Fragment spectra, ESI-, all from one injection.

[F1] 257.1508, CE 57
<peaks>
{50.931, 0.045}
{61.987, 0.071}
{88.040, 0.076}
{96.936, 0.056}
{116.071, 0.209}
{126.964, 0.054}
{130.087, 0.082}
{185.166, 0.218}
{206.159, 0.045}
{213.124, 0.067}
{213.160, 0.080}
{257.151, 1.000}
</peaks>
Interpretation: Ion formula C12H21N2O4-; adduct and structure open. Likely class: Carboxylic acids and derivatives. Eluted at 0.6 min.
Peak assignments: m/z 257.151 C12H21N2O4- precursor; m/z 213.160 C11H21N2O2-; m/z 213.124 C10H17N2O3-; m/z 185.166 C10H21N2O-; m/z 130.087 C6H12NO2-; m/z 116.071 C5H10NO2-; m/z 88.040 C3H6NO2-

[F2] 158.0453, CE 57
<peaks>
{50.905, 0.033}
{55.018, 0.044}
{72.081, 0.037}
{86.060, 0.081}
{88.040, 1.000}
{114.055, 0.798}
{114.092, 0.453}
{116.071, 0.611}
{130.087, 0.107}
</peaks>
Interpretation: Ion C6H8NO4-, likely [M-H]- of C6H9NO4; structure open. Eluted at 0.7 min.
Peak assignments: m/z 114.055 C5H8NO2-; m/z 88.040 C3H6NO2-; m/z 86.060 C4H8NO-; m/z 55.018 C3H3O-
Ranked candidates for C6H9NO4 [M-H]-: 2-(2-oxopropanoylamino)propanoic acid, CC(=O)C(=O)NC(C)C(=O)O 33%; none of these 67%

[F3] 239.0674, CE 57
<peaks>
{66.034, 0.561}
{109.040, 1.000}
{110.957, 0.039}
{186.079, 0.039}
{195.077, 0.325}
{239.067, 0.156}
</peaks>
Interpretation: Ion C10H11N2O5-, likely [M-H]- of C10H12N2O5; structure open. Eluted at 0.7 min.
Peak assignments: m/z 239.067 C10H11N2O5- precursor; m/z 195.077 C9H11N2O3-; m/z 109.040 C5H5N2O-; m/z 66.034 C4H4N-
Ranked candidates for C10H12N2O5 [M-H]-: 2-(1H-pyrrole-2-carbonylamino)pentanedioic acid, O=C(O)CCC(NC(=O)c1ccc[nH]1)C(=O)O 18%; none of these 82%

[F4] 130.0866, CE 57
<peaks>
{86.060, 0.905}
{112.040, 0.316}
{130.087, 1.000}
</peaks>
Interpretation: Ion C6H12NO2-, likely [M-H]- of C6H13NO2; structure open. Eluted at 0.7 min.
Peak assignments: m/z 130.087 C6H12NO2- precursor; m/z 86.060 C4H8NO-
Ranked candidates for C6H13NO2 [M-H]-: Leucine, CC(C)CC(N)C(=O)O 6%; Isoleucine, CCC(C)C(N)C(=O)O 4%; none of these 90%

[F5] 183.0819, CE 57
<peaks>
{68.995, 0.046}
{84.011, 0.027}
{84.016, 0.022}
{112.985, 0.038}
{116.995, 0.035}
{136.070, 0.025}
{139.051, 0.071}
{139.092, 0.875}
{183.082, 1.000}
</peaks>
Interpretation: Not annotated. Eluted at 0.7 min.

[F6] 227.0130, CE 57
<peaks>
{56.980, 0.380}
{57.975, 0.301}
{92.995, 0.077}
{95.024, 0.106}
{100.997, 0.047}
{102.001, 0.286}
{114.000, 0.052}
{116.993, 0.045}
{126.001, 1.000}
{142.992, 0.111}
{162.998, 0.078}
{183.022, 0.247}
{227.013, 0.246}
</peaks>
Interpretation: Ion C8H7N2O4S-, likely [M-H]- of C8H8N2O4S; structure open. Eluted at 0.7 min.
Peak assignments: m/z 227.013 C8H7N2O4S- precursor; m/z 183.022 C7H7N2O2S-; m/z 142.992 C4H3N2O2S-; m/z 126.001 C5H4NOS-; m/z 116.993 C2HN2O4-; m/z 114.000 C4H4NOS-; m/z 102.001 C3H4NOS-; m/z 95.024 C4H3N2O-; m/z 57.975 CNS-; m/z 56.980 C2HS-

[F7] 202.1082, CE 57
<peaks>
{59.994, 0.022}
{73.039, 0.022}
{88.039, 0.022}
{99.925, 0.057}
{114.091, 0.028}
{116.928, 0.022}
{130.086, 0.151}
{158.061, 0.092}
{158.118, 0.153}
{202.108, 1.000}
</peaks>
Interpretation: Ion C9H16NO4-, likely [M-H]- of C9H17NO4; structure open. Likely class: Carboxylic acids and derivatives. Eluted at 0.7 min.
Peak assignments: m/z 202.108 C9H16NO4- precursor; m/z 158.118 C8H16NO2-; m/z 130.086 C6H12NO2-; m/z 114.091 C6H12NO-; m/z 88.039 C3H6NO2-

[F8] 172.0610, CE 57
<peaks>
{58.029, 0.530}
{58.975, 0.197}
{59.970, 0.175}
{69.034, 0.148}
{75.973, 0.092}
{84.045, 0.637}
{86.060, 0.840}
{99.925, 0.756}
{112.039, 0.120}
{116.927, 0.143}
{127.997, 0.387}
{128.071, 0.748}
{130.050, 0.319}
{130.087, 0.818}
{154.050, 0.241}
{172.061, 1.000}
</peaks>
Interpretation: Ion formula C7H10NO4-; adduct and structure open. Eluted at 0.7 min.
Peak assignments: m/z 172.061 C7H10NO4- precursor; m/z 154.050 C7H8NO3-; m/z 130.050 C5H8NO3-; m/z 128.071 C6H10NO2-; m/z 127.997 C4H2NO4-; m/z 112.039 C5H6NO2-; m/z 86.060 C4H8NO-; m/z 84.045 C4H6NO-; m/z 69.034 C4H5O-; m/z 58.029 C2H4NO-

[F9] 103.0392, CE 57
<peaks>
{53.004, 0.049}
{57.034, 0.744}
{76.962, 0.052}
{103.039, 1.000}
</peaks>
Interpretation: Ion formula C4H7O3-; adduct and structure open. Eluted at 0.8 min.
Peak assignments: m/z 103.039 C4H7O3- precursor; m/z 57.034 C3H5O-; m/z 53.004 C3HO-

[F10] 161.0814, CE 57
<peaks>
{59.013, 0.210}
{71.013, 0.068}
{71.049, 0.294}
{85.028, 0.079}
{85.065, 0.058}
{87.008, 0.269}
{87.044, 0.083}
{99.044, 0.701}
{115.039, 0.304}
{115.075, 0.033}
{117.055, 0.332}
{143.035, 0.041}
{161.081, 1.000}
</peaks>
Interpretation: Ion formula C7H13O4-; adduct and structure open. Eluted at 0.8 min.
Peak assignments: m/z 161.081 C7H13O4- precursor; m/z 117.055 C5H9O3-; m/z 115.075 C6H11O2-; m/z 115.039 C5H7O3-; m/z 99.044 C5H7O2-; m/z 87.044 C4H7O2-; m/z 87.008 C3H3O3-; m/z 85.065 C5H9O-; m/z 85.028 C4H5O2-; m/z 71.049 C4H7O-; m/z 71.013 C3H3O2-; m/z 59.013 C2H3O2-

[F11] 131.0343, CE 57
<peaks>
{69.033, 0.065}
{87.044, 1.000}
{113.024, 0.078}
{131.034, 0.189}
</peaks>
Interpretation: Ion formula C5H7O4-; adduct and structure open. Eluted at 0.8 min.
Peak assignments: m/z 131.034 C5H7O4- precursor; m/z 113.024 C5H5O3-; m/z 87.044 C4H7O2-; m/z 69.033 C4H5O-

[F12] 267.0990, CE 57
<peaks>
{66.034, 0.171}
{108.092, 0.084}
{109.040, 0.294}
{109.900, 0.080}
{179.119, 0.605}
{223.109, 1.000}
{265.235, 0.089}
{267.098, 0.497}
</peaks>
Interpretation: Ion formula C12H15N2O5-; adduct and structure open. Likely class: Carboxylic acids and derivatives. Eluted at 0.8 min.
Peak assignments: m/z 267.098 C12H15N2O5- precursor; m/z 223.109 C11H15N2O3-; m/z 179.119 C10H15N2O-; m/z 109.040 C5H5N2O-; m/z 66.034 C4H4N-

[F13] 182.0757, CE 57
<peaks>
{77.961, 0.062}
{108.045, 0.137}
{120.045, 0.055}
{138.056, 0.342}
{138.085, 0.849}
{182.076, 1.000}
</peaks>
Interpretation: Not annotated. Eluted at 0.8 min.

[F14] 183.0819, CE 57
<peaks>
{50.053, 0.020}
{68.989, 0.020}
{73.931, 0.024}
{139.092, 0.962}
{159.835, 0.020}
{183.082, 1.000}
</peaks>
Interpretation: Precursor ion composition C10H12FO2-; no structure assigned. Eluted at 0.8 min.
Peak assignments: m/z 183.082 C10H12FO2- precursor; m/z 139.092 C9H12F-

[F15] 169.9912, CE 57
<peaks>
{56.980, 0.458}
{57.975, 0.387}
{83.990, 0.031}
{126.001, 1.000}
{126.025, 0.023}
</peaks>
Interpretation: Ion C6H4NO3S-, likely [M-H]- of C6H5NO3S; structure open. Eluted at 0.8 min.
Peak assignments: m/z 126.001 C5H4NOS-; m/z 57.975 CNS-; m/z 56.980 C2HS-
Ranked candidates for C6H5NO3S [M-H]-: 2-acetyl-1,3-thiazole-4-carboxylic acid, CC(=O)c1nc(C(=O)O)cs1 23%; 5-acetyl-1,3-thiazole-2-carboxylic acid, CC(=O)c1cnc(C(=O)O)s1 4%; 2-acetyl-1,3-thiazole-5-carboxylic acid, CC(=O)c1ncc(C(=O)O)s1 3%; none of these 70%

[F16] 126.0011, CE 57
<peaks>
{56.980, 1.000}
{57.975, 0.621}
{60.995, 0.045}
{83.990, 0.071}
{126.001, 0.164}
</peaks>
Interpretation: Ion C5H4NOS-, likely [M-H]- of C5H5NOS; structure open. Eluted at 0.8 min.
Peak assignments: m/z 126.001 C5H4NOS- precursor; m/z 83.990 C3H2NS-; m/z 57.975 CNS-; m/z 56.980 C2HS-
Ranked candidates for C5H5NOS [M-H]-: 2-sulfanyl-1H-pyridin-4-one, O=c1cc[nH]c(S)c1 11%; 2-Acetylthiazole, CC(=O)c1nccs1 4%; none of these 85%

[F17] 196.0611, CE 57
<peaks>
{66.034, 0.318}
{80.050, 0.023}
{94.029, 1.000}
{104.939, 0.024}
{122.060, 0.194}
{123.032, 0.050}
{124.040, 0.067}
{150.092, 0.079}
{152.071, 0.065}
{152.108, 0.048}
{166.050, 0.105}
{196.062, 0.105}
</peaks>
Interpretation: Ion C9H10NO4-, likely [M-H]- of C9H11NO4; structure open. Eluted at 0.8 min.
Peak assignments: m/z 196.062 C9H10NO4- precursor; m/z 166.050 C8H8NO3-; m/z 152.071 C8H10NO2-; m/z 124.040 C6H6NO2-; m/z 122.060 C7H8NO-; m/z 94.029 C5H4NO-; m/z 66.034 C4H4N-
Ranked candidates for C9H11NO4 [M-H]-: alapyridaine, CC(C(=O)[O-])[n+]1cc(O)ccc1CO 6%; 2-[2-formyl-5-(hydroxymethyl)pyrrol-1-yl]propanoic acid, CC(C(=O)O)n1c(C=O)ccc1CO (in silico) 3%; CCn1cc(C(=O)O)c(=O)cc1CO (in silico) 3%; none of these 88%

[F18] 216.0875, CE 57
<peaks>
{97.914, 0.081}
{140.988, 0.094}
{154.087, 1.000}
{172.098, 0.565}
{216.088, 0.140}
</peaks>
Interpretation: Ion formula C9H14NO5-; adduct and structure open. Eluted at 0.8 min.
Peak assignments: m/z 216.088 C9H14NO5- precursor; m/z 172.098 C8H14NO3-; m/z 154.087 C8H12NO2-
Ranked candidates for C9H15NO5 [M-H]-: CJ-15, CC(C)(CO)C(O)C(=O)NC=CC(=O)O 28%; 2-(7-hydroxyazepan-2-yl)propanedioic acid, O=C(O)C(C(=O)O)C1CCCCC(O)N1 12%; 6-amino-3,3-dimethyl-2-oxoheptanedioic acid, CC(C)(CCC(N)C(=O)O)C(=O)C(=O)O 5%; none of these 55%

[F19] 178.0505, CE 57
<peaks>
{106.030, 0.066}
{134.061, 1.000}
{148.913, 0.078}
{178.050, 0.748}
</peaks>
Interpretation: Ion C9H8NO3-, likely [M-H]- of C9H9NO3; structure open. Eluted at 0.8 min.
Peak assignments: m/z 178.050 C9H8NO3- precursor; m/z 134.061 C8H8NO-; m/z 106.030 C6H4NO-
Ranked candidates for C9H9NO3 [M-H]-: 4-Acetamidobenzoic acid, CC(=O)Nc1ccc(C(=O)O)cc1 36%; Hippuric acid, O=C(O)CNC(=O)c1ccccc1 6%; none of these 58%

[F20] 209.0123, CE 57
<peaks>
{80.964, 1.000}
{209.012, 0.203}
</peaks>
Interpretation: Ion C6H9O6S-, likely [M-H]- of C6H10O6S; structure open. Eluted at 0.8 min.
Peak assignments: m/z 209.012 C6H9O6S- precursor; m/z 80.964 HO3S-

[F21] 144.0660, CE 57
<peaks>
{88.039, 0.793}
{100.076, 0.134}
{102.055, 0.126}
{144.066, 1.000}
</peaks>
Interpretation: Ion C6H10NO3-, likely [M-H]- of C6H11NO3; structure open. Likely class: Carboxylic acids and derivatives. Eluted at 0.9 min.
Peak assignments: m/z 144.066 C6H10NO3- precursor; m/z 102.055 C4H8NO2-; m/z 100.076 C5H10NO-; m/z 88.039 C3H6NO2-
Ranked candidates for C6H11NO3 [M-H]-: N-Propionylalanine, CCC(=O)NC(C)C(=O)O 43%; 4-acetamidobutanoate, CC(=O)NCCCC(=O)O 3%; none of these 54%

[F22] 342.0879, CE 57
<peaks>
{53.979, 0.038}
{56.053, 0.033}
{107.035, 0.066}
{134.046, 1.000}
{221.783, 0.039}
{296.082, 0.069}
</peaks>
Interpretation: Ion formula C12H16N5O5S-; adduct and structure open. Eluted at 0.9 min.
Peak assignments: m/z 296.082 C11H14N5O3S-; m/z 134.046 C5H4N5-

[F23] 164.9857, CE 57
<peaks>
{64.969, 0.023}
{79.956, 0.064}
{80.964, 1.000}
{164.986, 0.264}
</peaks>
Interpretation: Ion C4H5O5S-, likely [M-H]- of C4H6O5S; structure open. Eluted at 0.9 min.
Peak assignments: m/z 164.986 C4H5O5S- precursor; m/z 80.964 HO3S-
Ranked candidates for C4H6O5S [M-H]-: 5-oxooxolane-3-sulfonic acid, O=C1CC(S(=O)(=O)O)CO1 20%; 5-oxooxolane-2-sulfonic acid, O=C1CCC(S(=O)(=O)O)O1 10%; 2-oxooxolane-3-sulfonic acid, O=C1OCCC1S(=O)(=O)O 4%; none of these 66%

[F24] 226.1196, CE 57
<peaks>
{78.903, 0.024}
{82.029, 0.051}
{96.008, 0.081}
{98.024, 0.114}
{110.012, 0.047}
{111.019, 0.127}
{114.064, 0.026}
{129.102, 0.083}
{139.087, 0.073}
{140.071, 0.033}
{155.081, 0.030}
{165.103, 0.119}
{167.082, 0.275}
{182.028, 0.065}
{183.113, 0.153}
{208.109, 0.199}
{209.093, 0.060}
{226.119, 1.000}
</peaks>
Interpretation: Ion C10H16N3O3-, likely [M-H]- of C10H17N3O3; structure open. Likely class: Carboxylic acids and derivatives. Eluted at 0.9 min.
Peak assignments: m/z 226.119 C10H16N3O3- precursor; m/z 209.093 C10H13N2O3-; m/z 208.109 C10H14N3O2-; m/z 183.113 C9H15N2O2-; m/z 167.082 C8H11N2O2-; m/z 165.103 C9H13N2O-; m/z 155.081 C7H11N2O2-; m/z 140.071 C7H10NO2-; m/z 139.087 C7H11N2O-; m/z 129.102 C6H13N2O-; m/z 111.019 C4H3N2O2-; m/z 98.024 C4H4NO2-; m/z 96.008 C4H2NO2-; m/z 82.029 C4H4NO-
Ranked candidates for C10H17N3O3 [M-H]-: CC(C)CC1NC(=O)C(CC(N)=O)NC1=O 44%; Cordycedipeptide A, CCC(C)C1NC(=O)C(CC(N)=O)NC1=O 21%; none of these 35%

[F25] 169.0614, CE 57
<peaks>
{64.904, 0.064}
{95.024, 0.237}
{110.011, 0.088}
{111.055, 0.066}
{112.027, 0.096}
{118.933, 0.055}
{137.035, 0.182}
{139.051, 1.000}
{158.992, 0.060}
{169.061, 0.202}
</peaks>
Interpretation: Tentative composition C7H9N2O3-. Eluted at 0.9 min.
Peak assignments: m/z 169.061 C7H9N2O3- precursor; m/z 139.051 C6H7N2O2-; m/z 137.035 C6H5N2O2-; m/z 111.055 C5H7N2O-; m/z 95.024 C4H3N2O-

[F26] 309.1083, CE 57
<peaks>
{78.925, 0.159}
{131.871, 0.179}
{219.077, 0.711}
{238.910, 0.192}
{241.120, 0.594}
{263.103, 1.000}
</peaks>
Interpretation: Ion formula C14H17N2O6-; adduct and structure open. Eluted at 0.9 min.
Peak assignments: m/z 263.103 C13H15N2O4-; m/z 219.077 C11H11N2O3-

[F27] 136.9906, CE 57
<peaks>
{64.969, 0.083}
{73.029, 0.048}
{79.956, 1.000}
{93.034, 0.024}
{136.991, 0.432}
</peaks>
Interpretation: Ion C3H5O4S-, likely [M-H]- of C3H6O4S; structure open. Eluted at 0.9 min.
Peak assignments: m/z 136.991 C3H5O4S- precursor; m/z 73.029 C3H5O2-; m/z 64.969 HO2S-
Ranked candidates for C3H6O4S [M-H]-: 2-oxopropane-1-sulfonic acid, CC(=O)CS(=O)(=O)O 12%; oxiran-2-ylmethanesulfonic acid, O=S(=O)(O)CC1CO1 4%; none of these 84%

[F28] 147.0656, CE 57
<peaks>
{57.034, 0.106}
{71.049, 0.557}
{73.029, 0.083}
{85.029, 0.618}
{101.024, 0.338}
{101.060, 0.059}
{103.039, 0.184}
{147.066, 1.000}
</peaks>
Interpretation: Ion formula C6H11O4-; adduct and structure open. Eluted at 0.9 min.
Peak assignments: m/z 147.066 C6H11O4- precursor; m/z 103.039 C4H7O3-; m/z 101.060 C5H9O2-; m/z 101.024 C4H5O3-; m/z 85.029 C4H5O2-; m/z 73.029 C3H5O2-; m/z 71.049 C4H7O-; m/z 57.034 C3H5O-

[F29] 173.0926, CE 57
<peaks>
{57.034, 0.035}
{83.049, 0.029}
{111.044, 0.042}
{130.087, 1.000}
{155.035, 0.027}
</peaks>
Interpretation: Ion C7H13N2O3-, likely [M-H]- of C7H14N2O3; structure open. Likely class: Carboxylic acids and derivatives. Eluted at 1.0 min.
Peak assignments: m/z 130.087 C6H12NO2-; m/z 111.044 C6H7O2-
Ranked candidates for C7H14N2O3 [M-H]-: CC(C)CC(NC(N)=O)C(=O)O 19%; 2-(carbamoylamino)-3-methylpentanoic acid, CCC(C)C(NC(N)=O)C(=O)O 15%; none of these 66%

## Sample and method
Acquired on: Thermo Q Exactive HF hybrid Orbitrap
Preparation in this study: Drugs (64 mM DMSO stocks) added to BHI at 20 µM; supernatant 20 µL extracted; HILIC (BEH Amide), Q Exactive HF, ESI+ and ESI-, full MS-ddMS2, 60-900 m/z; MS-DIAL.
Sample: medium: Brain Heart Infusion; material: bacterial growth medium; dose: 20 µM; treatment: Lidocaine; run type: medium control
Dataset: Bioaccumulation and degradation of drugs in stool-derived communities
